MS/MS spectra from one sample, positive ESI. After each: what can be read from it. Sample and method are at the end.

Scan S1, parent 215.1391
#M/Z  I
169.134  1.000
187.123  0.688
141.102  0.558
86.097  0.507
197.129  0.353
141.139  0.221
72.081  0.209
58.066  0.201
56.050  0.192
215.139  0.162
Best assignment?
Likely formula C10H18N2O3 ([M+H]+, ion C10H19N2O3+). Confidence 0.96. Elutes at 35 s.
Structure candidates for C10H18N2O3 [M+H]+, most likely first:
CC(C)CC1NC(=O)C(C(C)O)NC1=O 0.16
3-butan-2-yl-6-(1-hydroxyethyl)piperazine-2,5-dione, CCC(C)C1NC(=O)C(C(C)O)NC1=O (in silico) 0.10
not listed 0.74
Annotated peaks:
215.139: C10H19N2O3+ (precursor)
197.129: C10H17N2O2+ loss of H2O
169.134: C9H17N2O+ loss of CH2O2
141.139: C8H17N2+ loss of C2H2O3
141.102: C7H13N2O+ loss of C3H6O2
86.097: C5H12N+
72.081: C4H10N+
58.066: C3H8N+
56.050: C3H6N+

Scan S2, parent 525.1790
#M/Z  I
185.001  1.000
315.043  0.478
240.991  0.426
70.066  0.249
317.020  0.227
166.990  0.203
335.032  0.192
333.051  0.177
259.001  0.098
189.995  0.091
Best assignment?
Formula only (level 4): C23H26F2N4O8, [M+H]+. Elutes at 96 s.
Annotated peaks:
333.051: C15H10FN2O6+
315.043: C12H9F2N2O6+
259.001: C5H5F2N2O8+
240.991: C5H3F2N2O7+
189.995: C6H2F2NO4+
185.001: C3H3F2N2O5+
70.066: C4H8N+

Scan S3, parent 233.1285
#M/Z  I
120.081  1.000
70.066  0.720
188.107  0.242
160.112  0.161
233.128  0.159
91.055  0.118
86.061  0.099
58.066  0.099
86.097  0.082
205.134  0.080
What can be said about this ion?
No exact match. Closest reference: Prolylyphenylalanine, O=C(O)C(Cc1ccccc1)N=C(O)C1CCCN1 ([M+H-H2O]+ 245.1285), shifted by -12.0000 (-C). Ion formula C13H17N2O2+. The scaffold is a hypothesis. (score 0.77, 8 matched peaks). Elutes at 111 s.
Annotated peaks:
233.128: C13H17N2O2+ (precursor)
205.134: C12H17N2O+ loss of CO
160.112: C11H14N+ loss of C2H3NO2
120.081: C8H10N+
86.097: C5H12N+
86.061: C4H8NO+
70.066: C4H8N+
58.066: C3H8N+

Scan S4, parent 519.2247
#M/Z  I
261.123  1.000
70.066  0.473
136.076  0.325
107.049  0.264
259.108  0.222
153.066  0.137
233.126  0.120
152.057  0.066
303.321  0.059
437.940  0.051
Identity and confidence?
Likely formula C28H30N4O6 ([M+H]+, ion C28H31N4O6+). Likely class: Carboxylic acids and derivatives. Confidence 0.91. Elutes at 58 s.
Annotated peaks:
261.123: C14H17N2O3+
259.108: C14H15N2O3+
153.066: C7H9N2O2+
136.076: C8H10NO+
107.049: C7H7O+
70.066: C4H8N+

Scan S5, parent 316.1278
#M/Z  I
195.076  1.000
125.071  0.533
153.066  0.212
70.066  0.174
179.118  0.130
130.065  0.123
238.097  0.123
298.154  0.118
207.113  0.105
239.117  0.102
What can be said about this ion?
Likely formula C16H17N3O4 ([M+H]+, ion C16H18N3O4+). Confidence 0.97. Elutes at 105 s.
Structure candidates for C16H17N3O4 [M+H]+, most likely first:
Asperochramide D, O=C1NC(CC2(O)C(=O)Nc3ccccc32)C(=O)N2CCCC12 0.09
Maremycin D2, C=C1NC(=O)C(C(C)C2(O)C(=O)N(C)c3ccccc32)NC1=O 0.03
not listed 0.88
Annotated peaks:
207.113: C11H15N2O2+
195.076: C9H11N2O3+
179.118: C10H15N2O+
153.066: C7H9N2O2+
130.065: C9H8N+
125.071: C6H9N2O+
70.066: C4H8N+

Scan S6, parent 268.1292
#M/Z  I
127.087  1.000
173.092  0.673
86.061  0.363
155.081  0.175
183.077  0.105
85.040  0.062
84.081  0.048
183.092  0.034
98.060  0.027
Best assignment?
Tentative composition C12H18N3O4+. Confidence 0.58. Elutes at 117 s.
Structure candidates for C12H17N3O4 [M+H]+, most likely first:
CCCC1NC(=O)N(CC(=O)N2CCCC2=O)C1=O (in silico) 0.16
not listed 0.84
Annotated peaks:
183.077: C8H11N2O3+ loss of C4H7NO
173.092: C7H13N2O3+ loss of C5H5NO
155.081: C7H11N2O2+
127.087: C6H11N2O+
86.061: C4H8NO+
85.040: C3H5N2O+
84.081: C5H10N+

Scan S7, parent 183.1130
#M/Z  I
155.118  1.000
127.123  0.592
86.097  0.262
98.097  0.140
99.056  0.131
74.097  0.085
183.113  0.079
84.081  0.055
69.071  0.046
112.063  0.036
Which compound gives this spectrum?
The ion is C9H15N2O2+. Likely class: Carboxylic acids and derivatives. Confidence 0.97. Elutes at 87 s.
Structure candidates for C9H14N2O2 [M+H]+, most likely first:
Cyclo(dehydroala-Leu), C=C1NC(=O)C(CC(C)C)NC1=O 0.22
Cyclo-(dehydroAla-Ile), C=C1NC(=O)C(C(C)CC)NC1=O 0.04
not listed 0.74
Annotated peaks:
183.113: C9H15N2O2+ (precursor)
155.118: C8H15N2O+ loss of CO
127.123: C7H15N2+ loss of C2O2
99.056: C4H7N2O+ loss of C5H8O
98.097: C6H12N+ loss of C3H3NO2
86.097: C5H12N+ loss of C4H3NO2
84.081: C5H10N+ loss of C4H5NO2
74.097: C4H12N+
69.071: C5H9+

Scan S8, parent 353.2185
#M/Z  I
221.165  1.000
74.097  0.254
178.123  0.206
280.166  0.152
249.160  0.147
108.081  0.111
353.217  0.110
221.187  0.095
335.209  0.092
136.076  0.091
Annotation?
Tentative composition C17H29N4O4+. Confidence 0.57. Elutes at 78 s.
Annotated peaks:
353.217: C17H29N4O4+ (precursor)
335.209: C17H27N4O3+ loss of H2O
280.166: C14H22N3O3+ loss of C3H7NO
249.160: C14H21N2O2+
221.165: C13H21N2O+
178.123: C11H16NO+
136.076: C8H10NO+
108.081: C7H10N+
74.097: C4H12N+

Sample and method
Source: Bacillus subtilis
Treatment: sulfadimethoxine
Dataset: ChemProp2-Xenobiotic Metabolism
Keywords: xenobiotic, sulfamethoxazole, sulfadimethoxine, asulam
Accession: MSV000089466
